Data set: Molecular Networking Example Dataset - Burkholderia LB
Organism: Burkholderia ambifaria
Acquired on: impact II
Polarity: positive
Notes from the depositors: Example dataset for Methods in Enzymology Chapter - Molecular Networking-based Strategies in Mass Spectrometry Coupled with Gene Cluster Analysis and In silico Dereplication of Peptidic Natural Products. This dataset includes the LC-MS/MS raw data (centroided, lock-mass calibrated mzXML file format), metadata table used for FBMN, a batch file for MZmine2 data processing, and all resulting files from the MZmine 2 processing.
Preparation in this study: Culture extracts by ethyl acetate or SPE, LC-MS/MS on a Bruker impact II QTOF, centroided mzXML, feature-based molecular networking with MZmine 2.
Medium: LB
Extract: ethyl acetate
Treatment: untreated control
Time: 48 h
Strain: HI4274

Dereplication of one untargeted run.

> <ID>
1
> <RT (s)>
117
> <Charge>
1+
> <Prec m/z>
521.2389
70.0648,7 [C4H8N+]
107.0487,4 [C7H7O+]
136.0752,15 [C8H10NO+]
155.0813,5 [C7H11N2O2+]
233.1280,2
261.1230,100 [C14H17N2O3+]
262.1261,14
$$$$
Composition C28H33N4O6+; not identified further. Confidence 1.00.

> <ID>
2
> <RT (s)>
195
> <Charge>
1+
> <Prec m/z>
183.1122
70.0646,5 [C4H8N+]
86.0961,7 [C5H12N+]
127.1225,36 [C7H15N2+]
155.1174,100 [C8H15N2O+]
183.1125,28 [C9H15N2O2+ (precursor)]
$$$$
Composition C9H15N2O2+; not identified further. Confidence 0.99.
Candidates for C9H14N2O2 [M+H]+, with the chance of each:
- Cyclo(dehydroala-Leu), C=C1NC(=O)C(CC(C)C)NC1=O, p=0.10
- not listed, p=0.90

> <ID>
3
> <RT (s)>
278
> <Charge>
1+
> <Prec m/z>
262.0970
91.0543,3 [C7H7+]
160.0519,2
217.0759,30 [C15H9N2+]
262.0971,100 [C16H12N3O+ (precursor)]
$$$$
Likely formula C16H11N3O ([M+H]+, ion C16H12N3O+). Confidence 0.94.

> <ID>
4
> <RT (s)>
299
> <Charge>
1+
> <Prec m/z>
193.0522
103.0541,4 [C8H7+]
130.0647,100 [C9H8N+]
157.0757,93 [C10H9N2+]
193.0524,43 [C10H10ClN2+ (precursor)]
$$$$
Likely formula C10H9ClN2 ([M+H]+, ion C10H10ClN2+). Confidence 0.99.

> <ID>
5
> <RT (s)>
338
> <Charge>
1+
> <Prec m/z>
234.0943
130.0650,14 [C9H8N+]
144.0803,9 [C10H10N+]
158.0598,8 [C10H8NO+]
173.0830,31 [C11H11NO+•]
174.0882,4
186.0910,100 [C12H12NO+]
234.0943,84 [C13H16NOS+ (precursor)]
$$$$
Likely formula C13H15NOS ([M+H]+, ion C13H16NOS+). Confidence 0.99.
Candidates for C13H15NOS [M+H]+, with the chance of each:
- CSCCc1cc(=O)c2ccccc2n1C (in silico), p=0.08
- CSCCc1nc2ccccc2c(O)c1C (in silico), p=0.04
- not listed, p=0.88

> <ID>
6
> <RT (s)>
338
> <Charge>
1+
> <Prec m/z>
202.1220
130.0645,5 [C9H8N+]
173.0841,16 [C11H11NO+•]
186.0912,35 [C12H12NO+]
202.1223,100 [C13H16NO+ (precursor)]
$$$$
Likely formula C13H15NO ([M+H]+, ion C13H16NO+). Confidence 0.90.
Candidates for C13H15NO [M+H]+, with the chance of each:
- 3a-methyl-2,3,4,5-tetrahydrobenzo[g]indol-7-ol, CC12CCN=C1c1ccc(O)cc1CC2, p=0.16
- 3-ethyl-2,8-dimethylquinolin-4-ol, CCc1c(C)nc2c(C)cccc2c1O, p=0.12
- Leptomerine, CCCc1cc(=O)c2ccccc2n1C, p=0.04
- not listed, p=0.68

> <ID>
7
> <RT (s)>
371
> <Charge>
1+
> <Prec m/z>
229.0791
122.0840,4
154.0655,3
182.0835,18 [C12H10N2+•]
214.0559,100 [C12H10N2S+•]
229.0793,92 [C13H13N2S+ (precursor)]
$$$$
Likely formula C13H12N2S ([M+H]+, ion C13H13N2S+). Confidence 0.93.
Candidates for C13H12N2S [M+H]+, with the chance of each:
- 10-methyl-3-phenothiazinamine, CN1c2ccccc2Sc2cc(N)ccc21, p=0.18
- not listed, p=0.82

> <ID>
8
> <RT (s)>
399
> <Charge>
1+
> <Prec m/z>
150.0910
90.0459,5
105.0697,10 [C8H9+]
117.0572,100 [C8H7N+•]
132.0807,63 [C9H10N+]
150.0914,18 [C9H12NO+ (precursor)]
$$$$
Likely formula C9H11NO ([M+H]+, ion C9H12NO+). Confidence 0.99.
Candidates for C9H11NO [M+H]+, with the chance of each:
- Cathinone, CC(N)C(=O)c1ccccc1, p=0.37
- 2-amino-1-(4-methylphenyl)ethanone, Cc1ccc(C(=O)CN)cc1, p=0.05
- 2-(methylamino)-1-phenylethanone, CNCC(=O)c1ccccc1, p=0.04
- not listed, p=0.54

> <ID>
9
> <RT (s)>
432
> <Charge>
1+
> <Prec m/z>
227.0133
128.0493,8 [C9H6N+]
130.0648,28 [C9H8N+]
156.0678,85
164.0259,100 [C9H7ClN+]
166.0229,17
191.0368,49 [C10H8ClN2+]
227.0134,54 [C10H9Cl2N2+ (precursor)]
$$$$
Likely formula C10H8Cl2N2 ([M+H]+, ion C10H9Cl2N2+). Confidence 0.98.
Candidates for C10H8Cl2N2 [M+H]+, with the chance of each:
- aminopyrrolnitrin, Nc1c(Cl)cccc1-c1c[nH]cc1Cl, p=0.23
- 1-[4-chloro-2-(chloromethyl)phenyl]imidazole, ClCc1cc(Cl)ccc1-n1ccnc1, p=0.05
- not listed, p=0.72

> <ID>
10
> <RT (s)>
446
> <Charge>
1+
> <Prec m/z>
274.1798
144.0805,7 [C10H10N+]
173.0831,80 [C11H11NO+•]
174.0886,18
184.0752,15
186.0907,9 [C12H12NO+]
198.0910,9
212.1066,3
256.1691,84 [C17H22NO+]
272.1641,5
274.1795,100 [C17H24NO2+ (precursor)]
$$$$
Likely formula C17H23NO2 ([M+H]+, ion C17H24NO2+). Confidence 0.99.
Candidates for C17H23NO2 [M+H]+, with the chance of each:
- Cc1c(CCCCCCCO)[nH]c2ccccc2c1=O (in silico), p=0.10
- Cc1c(CCCCCC(C)O)[nH]c2ccccc2c1=O (in silico), p=0.03
- not listed, p=0.87

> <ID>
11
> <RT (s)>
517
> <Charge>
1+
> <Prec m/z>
300.1960
109.1010,2 [C8H13+]
127.1118,3 [C8H15O+]
174.0909,33 [C11H12NO+]
186.0910,44 [C12H12NO+]
300.1954,100 [C19H26NO2+ (precursor)]
$$$$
Likely formula C19H25NO2 ([M+H]+, ion C19H26NO2+). Likely class: Quinolines and derivatives. Confidence 0.96.
Candidates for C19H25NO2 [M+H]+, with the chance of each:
- 1-hydroxy-3-methyl-2-[(E)-non-2-enyl]quinolin-4-one, CCCCCCC=CCc1c(C)c(=O)c2ccccc2n1O, p=0.16
- 1-methyl-2-(8-oxononyl)quinolin-4-one, CC(=O)CCCCCCCc1cc(=O)c2ccccc2n1C, p=0.03
- CCCCCCC1OC1Cc1[nH]c2ccccc2c(=O)c1C (in silico), p=0.03
- not listed, p=0.78

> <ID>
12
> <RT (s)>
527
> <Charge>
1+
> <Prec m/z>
244.1695
159.0674,39 [C10H9NO+•]
160.0719,5
172.0751,12 [C11H10NO+ (*CCc1cc(=O)c2ccccc2[nH]1)]
242.1537,1
244.1692,100 [C16H22NO+ (precursor)]
$$$$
HHQ, CCCCCCCc1cc(=O)c2ccccc2[nH]1; C16H21NO, [M+H]+. No standard was run. Confidence 0.99.
Candidates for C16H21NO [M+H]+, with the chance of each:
- HHQ, CCCCCCCc1cc(=O)c2ccccc2[nH]1, p=0.99
- not listed, p=0.01

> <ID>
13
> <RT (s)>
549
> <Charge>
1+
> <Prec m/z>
403.1749
69.0334,5 [C4H5O+]
105.0703,57 [C8H9+]
119.0494,100 [C8H7O+]
121.0647,23 [C8H9O+]
265.1083,12 [C14H17O5+]
286.0953,8
387.1809,9
$$$$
Likely formula C22H26O7 ([M+H]+, ion C22H27O7+). Likely class: Benzene and substituted derivatives. Confidence 0.93.
Candidates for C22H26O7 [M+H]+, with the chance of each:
- Cc1ccc(C2OC3COC(c4ccc(CO)cc4)OC3C(C(O)CO)O2)cc1 (in silico), p=0.06
- Cc1ccc(C2OCC3OC(c4ccc(CO)cc4)OC(C(O)CO)C3O2)cc1 (in silico), p=0.04
- Cc1ccc(C(=O)OCC(O)C(O)C(O)C2COC(c3ccc(C)cc3)O2)cc1 (in silico), p=0.04
- not listed, p=0.86

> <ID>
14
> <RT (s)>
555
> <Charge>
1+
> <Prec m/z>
302.2113
144.0803,4 [C10H10N+]
173.0830,52 [C11H11NO+•]
184.0750,7
186.0905,7 [C12H12NO+]
198.0911,5
284.2000,77 [C19H26NO+]
300.1941,4
302.2109,100 [C19H28NO2+ (precursor)]
$$$$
Likely formula C19H27NO2 ([M+H]+, ion C19H28NO2+). Likely class: Quinolines and derivatives. Confidence 1.00.

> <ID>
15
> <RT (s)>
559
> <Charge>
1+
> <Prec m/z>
184.0753
103.0539,2 [C8H7+]
129.0695,8 [C10H9+]
143.0725,4 [C10H9N+•]
154.0652,12 [C11H8N+]
156.0805,9 [C11H10N+]
158.0592,1 [C10H8NO+]
167.0730,4 [C12H9N+•]
184.0754,100 [C12H10NO+ (precursor)]
$$$$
Composition C12H10NO+; not identified further. Confidence 1.00.

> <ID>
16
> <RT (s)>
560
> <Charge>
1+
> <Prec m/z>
198.0914
154.0648,8 [C11H8N+]
167.0725,4
180.0812,3 [C13H10N+]
183.0675,41 [C12H9NO+•]
196.0750,29
198.0907,100 [C13H12NO+ (precursor)]
$$$$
Composition C13H12NO+; not identified further. Confidence 1.00.

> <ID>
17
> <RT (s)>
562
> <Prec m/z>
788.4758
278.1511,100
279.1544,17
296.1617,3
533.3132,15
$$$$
Not annotated.

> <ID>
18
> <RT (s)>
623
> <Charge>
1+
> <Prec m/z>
211.1444
70.0648,16 [C4H8N+]
86.0961,16 [C5H12N+]
138.1272,5 [C9H16N+]
154.0735,13 [C7H10N2O2+•]
176.0135,11
183.9719,10
211.1440,100 [C11H19N2O2+ (precursor)]
$$$$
Likely formula C11H18N2O2 ([M+H]+, ion C11H19N2O2+). Confidence 0.95.
Candidates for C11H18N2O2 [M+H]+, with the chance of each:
- Cyclo(proline-leucine), CC(C)CC1NC(=O)C2CCCN2C1=O, p=0.46
- CCCCC1NC(=O)C2CCCN2C1=O, p=0.04
- not listed, p=0.50

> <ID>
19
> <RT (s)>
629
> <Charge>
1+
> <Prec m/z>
256.1697
104.0489,2
118.0659,1
130.0656,3 [C9H8N+]
133.0523,4
138.0111,2
144.0808,10 [C10H10N+]
150.0105,5
166.0054,12
173.0834,53 [C11H11NO+•]
176.0136,7
184.0751,13 [C12H10NO+]
186.0907,6 [C12H12NO+]
198.0910,8 [C13H12NO+]
200.1080,2 [C13H14NO+]
211.9901,6
256.1696,100 [C17H22NO+ (precursor)]
$$$$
Composition C17H22NO+; not identified further. Likely class: Quinolines and derivatives. Confidence 1.00.

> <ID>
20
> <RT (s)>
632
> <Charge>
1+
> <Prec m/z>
282.1855
118.0652,1 [C8H8N+]
144.0804,5 [C10H10N+]
173.0834,20 [C11H11NO+•]
174.0884,3
184.0754,6 [C12H10NO+]
186.0908,2 [C12H12NO+]
197.0831,13 [C13H11NO+•]
210.0911,7 [C14H12NO+]
224.1071,10 [C15H14NO+]
238.1222,4 [C16H16NO+]
239.1301,1
282.1847,100 [C19H24NO+ (precursor)]
$$$$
Formula C19H23NO ([M+H]+), rings plus double bonds: 9. No structure assigned.
